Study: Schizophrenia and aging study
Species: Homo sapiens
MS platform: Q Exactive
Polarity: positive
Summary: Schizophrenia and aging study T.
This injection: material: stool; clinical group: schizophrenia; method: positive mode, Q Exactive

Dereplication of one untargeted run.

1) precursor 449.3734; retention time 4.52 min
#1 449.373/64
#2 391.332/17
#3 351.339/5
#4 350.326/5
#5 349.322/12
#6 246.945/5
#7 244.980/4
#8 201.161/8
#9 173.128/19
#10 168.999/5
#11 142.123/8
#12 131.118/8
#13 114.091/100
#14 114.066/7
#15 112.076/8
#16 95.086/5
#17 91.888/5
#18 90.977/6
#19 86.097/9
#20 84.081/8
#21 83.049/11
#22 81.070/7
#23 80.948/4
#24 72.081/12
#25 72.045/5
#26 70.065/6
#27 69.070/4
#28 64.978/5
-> The ion is C27H49N2O3+. Estimated probability 0.90.
Fragment ions: 449.373: precursor; 391.332: C24H43N2O2+; 349.322: C22H41N2O+; 201.161: C10H21N2O2+; 173.128: C8H17N2O2+; 142.123: C8H16NO+; 131.118: C6H15N2O+; 114.091: C6H12NO+; 112.076: C6H10NO+; 95.086: C7H11+; 86.097: C5H12N+; 84.081: C5H10N+; 83.049: C5H7O+; 81.070: C6H9+; 72.081: C4H10N+; 72.045: C3H6NO+; 70.065: C4H8N+; 69.070: C5H9+

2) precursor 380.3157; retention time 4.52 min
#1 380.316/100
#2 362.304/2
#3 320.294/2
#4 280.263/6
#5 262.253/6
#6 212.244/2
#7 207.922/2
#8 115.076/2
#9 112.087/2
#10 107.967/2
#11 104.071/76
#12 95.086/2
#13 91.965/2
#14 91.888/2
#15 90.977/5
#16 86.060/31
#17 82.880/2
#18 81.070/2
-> The ion is C23H42NO3+. Estimated probability 0.99.
Fragment ions: 380.316: precursor; 280.263: C18H34NO+; 262.253: C18H32N+; 104.071: C4H10NO2+; 86.060: C4H8NO+

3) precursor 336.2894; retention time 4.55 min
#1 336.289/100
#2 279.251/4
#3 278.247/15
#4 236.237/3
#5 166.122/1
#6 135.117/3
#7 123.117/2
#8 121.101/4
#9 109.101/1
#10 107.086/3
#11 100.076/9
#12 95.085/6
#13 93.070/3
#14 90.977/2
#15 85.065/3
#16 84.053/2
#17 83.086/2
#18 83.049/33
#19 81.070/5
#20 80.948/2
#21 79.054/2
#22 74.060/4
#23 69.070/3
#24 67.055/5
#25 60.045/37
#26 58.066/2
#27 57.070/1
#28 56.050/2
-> The ion is C21H38NO2+. Estimated probability 0.99.
Fragment ions: 336.289: precursor; 278.247: C18H32NO+; 236.237: C16H30N+; 135.117: C10H15+; 123.117: C9H15+; 121.101: C9H13+; 109.101: C8H13+; 107.086: C8H11+; 100.076: C5H10NO+; 95.085: C7H11+; 93.070: C7H9+; 85.065: C5H9O+; 83.086: C6H11+; 83.049: C5H7O+; 81.070: C6H9+; 79.054: C6H7+; 74.060: C3H8NO+; 69.070: C5H9+; 67.055: C5H7+; 60.045: C2H6NO+; 58.066: C3H8N+; 56.050: C3H6N+

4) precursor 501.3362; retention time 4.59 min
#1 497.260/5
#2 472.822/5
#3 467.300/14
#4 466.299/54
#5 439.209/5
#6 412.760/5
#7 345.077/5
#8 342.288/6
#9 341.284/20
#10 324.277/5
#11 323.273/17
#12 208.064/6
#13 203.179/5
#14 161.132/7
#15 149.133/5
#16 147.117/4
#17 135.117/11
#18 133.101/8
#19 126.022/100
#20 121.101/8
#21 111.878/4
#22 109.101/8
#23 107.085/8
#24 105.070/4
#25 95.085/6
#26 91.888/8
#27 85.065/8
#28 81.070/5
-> Taurolithocholic acid, CC(CCC(=O)NCCS(=O)(=O)O)C1CCC2C3CCC4CC(O)CCC4(C)C3CCC12C or a close isomer (C26H45NO5S, [M+NH4]+). Estimated probability 0.92.
Fragment ions: 466.299: C26H44NO4S+; 341.284: C24H37O+; 323.273: C24H35+; 208.064: C7H14NO4S+; 203.179: C15H23+; 161.132: C12H17+; 149.133: C11H17+; 147.117: C11H15+; 135.117: C10H15+; 133.101: C10H13+; 126.022: C2H8NO3S+; 121.101: C9H13+; 109.101: C8H13+; 107.085: C8H11+; 105.070: C8H9+; 95.085: C7H11+; 85.065: C5H9O+; 81.070: C6H9+
Ranked candidates for C26H45NO5S [M+NH4]+: Taurolithocholic acid, CC(CCC(=O)NCCS(=O)(=O)O)C1CCC2C3CCC4CC(O)CCC4(C)C3CCC12C: 0.41; CC(CCC(=O)NCCS(=O)(=O)O)C1CCC2C3CCC4CC(O)CCC4(C)C3CC(C)C12: 0.03; something else: 0.56

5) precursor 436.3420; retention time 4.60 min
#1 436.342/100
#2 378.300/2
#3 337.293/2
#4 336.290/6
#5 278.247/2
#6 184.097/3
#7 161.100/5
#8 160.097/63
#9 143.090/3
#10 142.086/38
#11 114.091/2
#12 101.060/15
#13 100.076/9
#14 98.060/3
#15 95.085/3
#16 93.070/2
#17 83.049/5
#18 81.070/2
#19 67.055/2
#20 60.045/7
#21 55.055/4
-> The ion is C26H46NO4+. Estimated probability 0.99.
Fragment ions: 436.342: precursor; 336.290: C21H38NO2+; 184.097: C9H14NO3+; 160.097: C7H14NO3+; 142.086: C7H12NO2+; 101.060: C5H9O2+; 100.076: C5H10NO+; 98.060: C5H8NO+; 95.085: C7H11+; 83.049: C5H7O+; 60.045: C2H6NO+; 55.055: C4H7+

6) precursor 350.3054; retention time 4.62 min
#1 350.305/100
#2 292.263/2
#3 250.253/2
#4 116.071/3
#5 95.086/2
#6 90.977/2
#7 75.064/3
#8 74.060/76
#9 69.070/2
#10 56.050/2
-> The ion is C22H40NO2+. Estimated probability 0.99.
Fragment ions: 350.305: precursor; 74.060: C3H8NO+

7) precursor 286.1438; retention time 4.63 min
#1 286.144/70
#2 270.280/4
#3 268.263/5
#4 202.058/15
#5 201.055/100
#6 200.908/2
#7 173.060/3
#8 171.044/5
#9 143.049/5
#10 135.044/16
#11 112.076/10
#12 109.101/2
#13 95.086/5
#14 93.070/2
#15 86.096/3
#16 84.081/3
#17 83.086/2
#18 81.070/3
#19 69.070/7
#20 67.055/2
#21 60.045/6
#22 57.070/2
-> [M+H]+ of C17H19NO3. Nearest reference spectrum Piperine, O=C(C=CC=Cc1ccc2c(c1)OCO2)N1CCCCC1; the fit is partial, so an isomer is as likely.
Fragment ions: 286.144: precursor; 201.055: C12H9O3+; 173.060: C11H9O2+; 171.044: C11H7O2+; 143.049: C10H7O+; 135.044: C8H7O2+; 112.076: C6H10NO+; 86.096: C5H12N+; 84.081: C5H10N+; 69.070: C5H9+

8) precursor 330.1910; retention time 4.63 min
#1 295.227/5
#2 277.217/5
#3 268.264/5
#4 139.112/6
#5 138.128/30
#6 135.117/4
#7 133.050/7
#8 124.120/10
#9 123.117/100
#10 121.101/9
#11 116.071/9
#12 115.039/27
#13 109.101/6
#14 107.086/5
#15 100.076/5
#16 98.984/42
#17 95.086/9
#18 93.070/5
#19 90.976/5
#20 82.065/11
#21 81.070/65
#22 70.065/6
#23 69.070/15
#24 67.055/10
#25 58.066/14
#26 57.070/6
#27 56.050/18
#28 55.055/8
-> Likely formula C16H27NO6 ([M+H]+, ion C16H28NO6+). Estimated probability 0.96.
Fragment ions: 139.112: C9H15O+; 138.128: C9H16N+; 135.117: C10H15+; 133.050: C5H9O4+; 123.117: C9H15+; 121.101: C9H13+; 116.071: C5H10NO2+; 115.039: C5H7O3+; 109.101: C8H13+; 107.086: C8H11+; 100.076: C5H10NO+; 95.086: C7H11+; 93.070: C7H9+; 82.065: C5H8N+; 81.070: C6H9+; 70.065: C4H8N+; 69.070: C5H9+; 67.055: C5H7+; 58.066: C3H8N+; 57.070: C4H9+; 56.050: C3H6N+; 55.055: C4H7+

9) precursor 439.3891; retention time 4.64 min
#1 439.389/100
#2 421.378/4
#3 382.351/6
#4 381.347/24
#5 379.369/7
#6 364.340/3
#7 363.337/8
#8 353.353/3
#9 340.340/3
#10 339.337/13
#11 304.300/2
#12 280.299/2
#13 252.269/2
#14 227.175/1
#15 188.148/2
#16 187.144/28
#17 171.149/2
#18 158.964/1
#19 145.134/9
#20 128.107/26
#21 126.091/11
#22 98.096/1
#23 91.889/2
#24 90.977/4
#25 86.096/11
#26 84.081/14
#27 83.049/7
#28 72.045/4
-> Best ion formula, uncertain: C26H51N2O3+. Estimated probability 0.84.
Fragment ions: 439.389: precursor; 421.378: C26H49N2O2+; 381.347: C23H45N2O2+; 379.369: C24H47N2O+; 363.337: C23H43N2O+; 353.353: C22H45N2O+; 339.337: C21H43N2O+; 304.300: C21H38N+; 280.299: C19H38N+; 252.269: C17H34N+; 227.175: C12H23N2O2+; 187.144: C9H19N2O2+; 171.149: C9H19N2O+; 145.134: C7H17N2O+; 128.107: C7H14NO+; 126.091: C7H12NO+; 98.096: C6H12N+; 86.096: C5H12N+; 84.081: C5H10N+; 83.049: C5H7O+; 72.045: C3H6NO+

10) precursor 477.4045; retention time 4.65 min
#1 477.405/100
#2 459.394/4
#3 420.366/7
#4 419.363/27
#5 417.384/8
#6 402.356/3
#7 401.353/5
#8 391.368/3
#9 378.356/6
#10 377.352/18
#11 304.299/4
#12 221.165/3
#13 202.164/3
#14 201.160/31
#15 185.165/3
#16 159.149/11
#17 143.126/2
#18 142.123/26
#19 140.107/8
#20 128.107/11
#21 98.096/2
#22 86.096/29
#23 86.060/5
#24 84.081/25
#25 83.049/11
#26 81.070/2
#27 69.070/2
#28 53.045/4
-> The ion is C29H53N2O3+. Estimated probability 0.96.
Fragment ions: 477.405: precursor; 459.394: C29H51N2O2+; 419.363: C26H47N2O2+; 417.384: C27H49N2O+; 401.353: C26H45N2O+; 391.368: C25H47N2O+; 377.352: C24H45N2O+; 304.299: C21H38N+; 221.165: C13H21N2O+; 201.160: C10H21N2O2+; 185.165: C10H21N2O+; 159.149: C8H19N2O+; 142.123: C8H16NO+; 140.107: C8H14NO+; 128.107: C7H14NO+; 98.096: C6H12N+; 86.096: C5H12N+; 86.060: C4H8NO+; 84.081: C5H10N+; 83.049: C5H7O+; 81.070: C6H9+; 69.070: C5H9+

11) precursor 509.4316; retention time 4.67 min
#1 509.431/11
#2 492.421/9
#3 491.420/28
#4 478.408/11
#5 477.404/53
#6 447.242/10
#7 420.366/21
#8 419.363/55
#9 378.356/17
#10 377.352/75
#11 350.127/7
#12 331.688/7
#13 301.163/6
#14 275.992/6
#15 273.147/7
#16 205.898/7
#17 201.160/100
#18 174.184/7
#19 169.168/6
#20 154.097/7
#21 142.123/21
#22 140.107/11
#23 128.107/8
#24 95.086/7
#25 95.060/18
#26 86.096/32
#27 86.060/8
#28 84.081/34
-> Likely formula C30H56N2O4 ([M+H]+, ion C30H57N2O4+). Estimated probability 0.82.
Fragment ions: 509.431: precursor; 491.420: C30H55N2O3+; 477.404: C29H53N2O3+; 419.363: C26H47N2O2+; 377.352: C24H45N2O+; 201.160: C10H21N2O2+; 142.123: C8H16NO+; 140.107: C8H14NO+; 128.107: C7H14NO+; 95.086: C7H11+; 95.060: C5H7N2+; 86.096: C5H12N+; 86.060: C4H8NO+; 84.081: C5H10N+

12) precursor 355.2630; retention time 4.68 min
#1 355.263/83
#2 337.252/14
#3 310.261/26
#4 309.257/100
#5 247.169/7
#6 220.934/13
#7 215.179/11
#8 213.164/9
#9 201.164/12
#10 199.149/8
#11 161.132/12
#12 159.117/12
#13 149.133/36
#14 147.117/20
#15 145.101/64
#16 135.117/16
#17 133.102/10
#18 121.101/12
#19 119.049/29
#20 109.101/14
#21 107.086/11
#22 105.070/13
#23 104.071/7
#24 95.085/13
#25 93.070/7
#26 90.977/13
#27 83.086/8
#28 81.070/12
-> The ion is C24H35O2+. Class: Steroids and steroid derivatives. Estimated probability 1.00.
Fragment ions: 355.263: precursor; 337.252: C24H33O+; 309.257: C23H33+; 247.169: C16H23O2+; 215.179: C16H23+; 213.164: C16H21+; 201.164: C15H21+; 199.149: C15H19+; 161.132: C12H17+; 159.117: C12H15+; 149.133: C11H17+; 147.117: C11H15+; 145.101: C11H13+; 135.117: C10H15+; 133.102: C10H13+; 121.101: C9H13+; 119.049: C8H7O+; 109.101: C8H13+; 107.086: C8H11+; 105.070: C8H9+; 95.085: C7H11+; 93.070: C7H9+; 83.086: C6H11+; 81.070: C6H9+

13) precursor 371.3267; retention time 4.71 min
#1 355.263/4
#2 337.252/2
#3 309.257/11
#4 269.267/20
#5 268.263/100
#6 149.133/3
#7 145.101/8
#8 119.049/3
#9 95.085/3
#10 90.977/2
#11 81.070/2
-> The ion is C21H43N2O3+. Estimated probability 1.00.
Fragment ions: 268.263: C17H34NO+; 145.101: C11H13+

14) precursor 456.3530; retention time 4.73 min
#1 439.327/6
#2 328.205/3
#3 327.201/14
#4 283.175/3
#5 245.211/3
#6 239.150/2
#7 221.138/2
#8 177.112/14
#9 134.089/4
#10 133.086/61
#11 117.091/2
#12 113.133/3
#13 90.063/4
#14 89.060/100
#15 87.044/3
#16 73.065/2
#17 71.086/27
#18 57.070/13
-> Likely formula C22H46O8 ([M+NH4]+, ion C22H50NO8+). Class: Organooxygen compounds. Estimated probability 1.00.
Fragment ions: 439.327: C22H47O8+; 327.201: C14H31O8+; 177.112: C8H17O4+; 133.086: C6H13O3+; 89.060: C4H9O2+; 71.086: C5H11+; 57.070: C4H9+
Ranked candidates for C22H46O8 [M+NH4]+: CCCCCCCCOCCOCCOCCOCCOCCOCCOCCO: 0.47; CCCCC(CC)COCCOCCOCCOCCOCCOCCOCCO: 0.09; something else: 0.44

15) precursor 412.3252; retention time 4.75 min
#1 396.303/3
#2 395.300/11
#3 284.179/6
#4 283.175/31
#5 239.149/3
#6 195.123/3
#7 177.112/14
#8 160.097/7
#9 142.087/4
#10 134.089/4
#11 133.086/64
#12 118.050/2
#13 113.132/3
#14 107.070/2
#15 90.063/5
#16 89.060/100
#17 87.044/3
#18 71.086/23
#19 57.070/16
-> Likely formula C20H42O7 ([M+NH4]+, ion C20H46NO7+). Class: Organooxygen compounds. Estimated probability 0.96.
Fragment ions: 395.300: C20H43O7+; 283.175: C12H27O7+; 177.112: C8H17O4+; 160.097: C7H14NO3+; 133.086: C6H13O3+; 89.060: C4H9O2+; 71.086: C5H11+; 57.070: C4H9+
Ranked candidates for C20H42O7 [M+NH4]+: CCCCCCCCOCCOCCOCCOCCOCCOCCO: 0.47; CCCCC(CC)COCCOCCOCCOCCOCCOCCO: 0.04; something else: 0.49

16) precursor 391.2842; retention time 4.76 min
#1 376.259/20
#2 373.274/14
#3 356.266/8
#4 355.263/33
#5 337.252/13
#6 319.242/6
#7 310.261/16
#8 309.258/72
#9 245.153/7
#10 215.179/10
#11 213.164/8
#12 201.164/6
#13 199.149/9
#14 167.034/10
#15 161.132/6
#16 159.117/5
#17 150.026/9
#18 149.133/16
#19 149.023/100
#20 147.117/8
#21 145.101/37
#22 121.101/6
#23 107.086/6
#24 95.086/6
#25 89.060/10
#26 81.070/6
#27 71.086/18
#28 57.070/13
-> The ion is C24H39O4+. Class: Steroids and steroid derivatives. Estimated probability 1.00.
Fragment ions: 373.274: C24H37O3+; 355.263: C24H35O2+; 337.252: C24H33O+; 319.242: C24H31+; 309.258: C23H33+; 245.153: C16H21O2+; 215.179: C16H23+; 213.164: C16H21+; 201.164: C15H21+; 199.149: C15H19+; 167.034: C8H7O4+; 161.132: C12H17+; 159.117: C12H15+; 149.133: C11H17+; 149.023: C8H5O3+; 147.117: C11H15+; 145.101: C11H13+; 121.101: C9H13+; 107.086: C8H11+; 95.086: C7H11+; 81.070: C6H9+; 71.086: C5H11+; 57.070: C4H9+

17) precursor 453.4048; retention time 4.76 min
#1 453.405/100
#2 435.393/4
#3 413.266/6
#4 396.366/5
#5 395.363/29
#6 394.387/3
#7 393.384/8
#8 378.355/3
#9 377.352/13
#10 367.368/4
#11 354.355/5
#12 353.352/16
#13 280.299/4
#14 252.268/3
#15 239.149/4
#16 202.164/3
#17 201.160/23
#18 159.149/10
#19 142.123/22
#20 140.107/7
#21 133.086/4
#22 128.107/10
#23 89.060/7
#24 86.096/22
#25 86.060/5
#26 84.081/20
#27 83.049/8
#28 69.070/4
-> The ion is C27H53N2O3+. Estimated probability 0.96.
Fragment ions: 453.405: precursor; 395.363: C24H47N2O2+; 393.384: C25H49N2O+; 377.352: C24H45N2O+; 367.368: C23H47N2O+; 353.352: C22H45N2O+; 280.299: C19H38N+; 252.268: C17H34N+; 201.160: C10H21N2O2+; 159.149: C8H19N2O+; 142.123: C8H16NO+; 140.107: C8H14NO+; 128.107: C7H14NO+; 86.096: C5H12N+; 86.060: C4H8NO+; 84.081: C5H10N+; 83.049: C5H7O+; 69.070: C5H9+

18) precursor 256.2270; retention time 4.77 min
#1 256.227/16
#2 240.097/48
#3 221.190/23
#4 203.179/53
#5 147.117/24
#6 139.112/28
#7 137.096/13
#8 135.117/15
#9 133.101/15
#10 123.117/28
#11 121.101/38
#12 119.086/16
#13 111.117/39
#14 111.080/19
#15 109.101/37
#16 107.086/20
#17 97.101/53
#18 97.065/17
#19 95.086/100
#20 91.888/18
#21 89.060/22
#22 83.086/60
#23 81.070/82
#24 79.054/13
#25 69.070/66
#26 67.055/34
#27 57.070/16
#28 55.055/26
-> The ion is C15H30NO2+. Estimated probability 1.00.
Fragment ions: 256.227: precursor; 221.190: C15H25O+; 203.179: C15H23+; 139.112: C9H15O+; 137.096: C9H13O+; 135.117: C10H15+; 133.101: C10H13+; 123.117: C9H15+; 121.101: C9H13+; 119.086: C9H11+; 111.117: C8H15+; 111.080: C7H11O+; 109.101: C8H13+; 107.086: C8H11+; 97.101: C7H13+; 97.065: C6H9O+; 95.086: C7H11+; 83.086: C6H11+; 81.070: C6H9+; 79.054: C6H7+; 69.070: C5H9+; 67.055: C5H7+; 57.070: C4H9+; 55.055: C4H7+

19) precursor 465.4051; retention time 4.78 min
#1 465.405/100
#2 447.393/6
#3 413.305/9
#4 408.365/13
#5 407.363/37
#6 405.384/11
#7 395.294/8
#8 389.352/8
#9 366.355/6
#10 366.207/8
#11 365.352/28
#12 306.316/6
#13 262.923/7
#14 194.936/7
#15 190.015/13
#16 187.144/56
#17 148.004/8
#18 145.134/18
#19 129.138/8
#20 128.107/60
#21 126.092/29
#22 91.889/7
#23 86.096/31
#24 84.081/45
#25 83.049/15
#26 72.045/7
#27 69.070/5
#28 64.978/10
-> Best ion formula, uncertain: C28H53N2O3+. Estimated probability 0.57.
Fragment ions: 465.405: precursor; 407.363: C25H47N2O2+; 405.384: C26H49N2O+; 389.352: C25H45N2O+; 365.352: C23H45N2O+; 306.316: C21H40N+; 187.144: C9H19N2O2+; 145.134: C7H17N2O+; 129.138: C7H17N2+; 128.107: C7H14NO+; 126.092: C7H12NO+; 86.096: C5H12N+; 84.081: C5H10N+; 83.049: C5H7O+; 72.045: C3H6NO+; 69.070: C5H9+

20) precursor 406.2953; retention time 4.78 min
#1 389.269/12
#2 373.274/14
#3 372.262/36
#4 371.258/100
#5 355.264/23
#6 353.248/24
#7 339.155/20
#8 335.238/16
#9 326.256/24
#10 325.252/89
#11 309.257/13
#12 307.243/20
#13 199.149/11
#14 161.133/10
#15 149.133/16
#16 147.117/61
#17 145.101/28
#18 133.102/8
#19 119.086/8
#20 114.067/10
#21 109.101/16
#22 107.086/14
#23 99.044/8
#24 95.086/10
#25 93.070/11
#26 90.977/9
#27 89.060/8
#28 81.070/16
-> Likely formula C24H36O4 ([M+NH4]+, ion C24H40NO4+). Class: Steroids and steroid derivatives. Estimated probability 0.94.
Fragment ions: 389.269: C24H37O4+; 371.258: C24H35O3+; 353.248: C24H33O2+; 335.238: C24H31O+; 325.252: C23H33O+; 309.257: C23H33+; 307.243: C23H31+; 199.149: C15H19+; 161.133: C12H17+; 149.133: C11H17+; 147.117: C11H15+; 145.101: C11H13+; 133.102: C10H13+; 119.086: C9H11+; 109.101: C8H13+; 107.086: C8H11+; 99.044: C5H7O2+; 95.086: C7H11+; 93.070: C7H9+; 81.070: C6H9+
Ranked candidates for C24H36O4 [M+NH4]+: 3,12-Diketocholanic acid, CC(CCC(=O)O)C1CCC2C3CCC4CC(=O)CCC4(C)C3CC(=O)C12C: 0.45; 3,7-Diketocholanic acid, CC(CCC(=O)O)C1CCC2C3C(=O)CC4CC(=O)CCC4(C)C3CCC12C: 0.07; something else: 0.48

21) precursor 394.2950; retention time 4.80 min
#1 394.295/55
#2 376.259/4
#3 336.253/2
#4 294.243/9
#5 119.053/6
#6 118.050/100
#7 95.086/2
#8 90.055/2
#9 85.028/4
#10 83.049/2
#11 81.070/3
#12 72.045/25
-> Best ion formula, uncertain: C23H40NO4+. Another ion of the same compound would help confirm this. Estimated probability 0.66.
Fragment ions: 394.295: precursor; 294.243: C18H32NO2+; 118.050: C4H8NO3+; 72.045: C3H6NO+

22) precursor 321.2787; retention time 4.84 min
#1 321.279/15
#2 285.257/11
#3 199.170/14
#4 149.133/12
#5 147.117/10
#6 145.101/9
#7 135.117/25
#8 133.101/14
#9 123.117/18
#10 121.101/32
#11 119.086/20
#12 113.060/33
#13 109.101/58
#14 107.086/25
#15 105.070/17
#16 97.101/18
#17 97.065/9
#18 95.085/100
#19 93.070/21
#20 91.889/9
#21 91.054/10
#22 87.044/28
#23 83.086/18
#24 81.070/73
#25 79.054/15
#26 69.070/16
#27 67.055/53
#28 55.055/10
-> The ion is C21H37O2+. Estimated probability 1.00.
Fragment ions: 321.279: precursor; 285.257: C21H33+; 199.170: C12H23O2+; 149.133: C11H17+; 147.117: C11H15+; 145.101: C11H13+; 135.117: C10H15+; 133.101: C10H13+; 123.117: C9H15+; 121.101: C9H13+; 119.086: C9H11+; 113.060: C6H9O2+; 109.101: C8H13+; 107.086: C8H11+; 105.070: C8H9+; 97.101: C7H13+; 97.065: C6H9O+; 95.085: C7H11+; 93.070: C7H9+; 91.054: C7H7+; 87.044: C4H7O2+; 83.086: C6H11+; 81.070: C6H9+; 79.054: C6H7+; 69.070: C5H9+; 67.055: C5H7+; 55.055: C4H7+
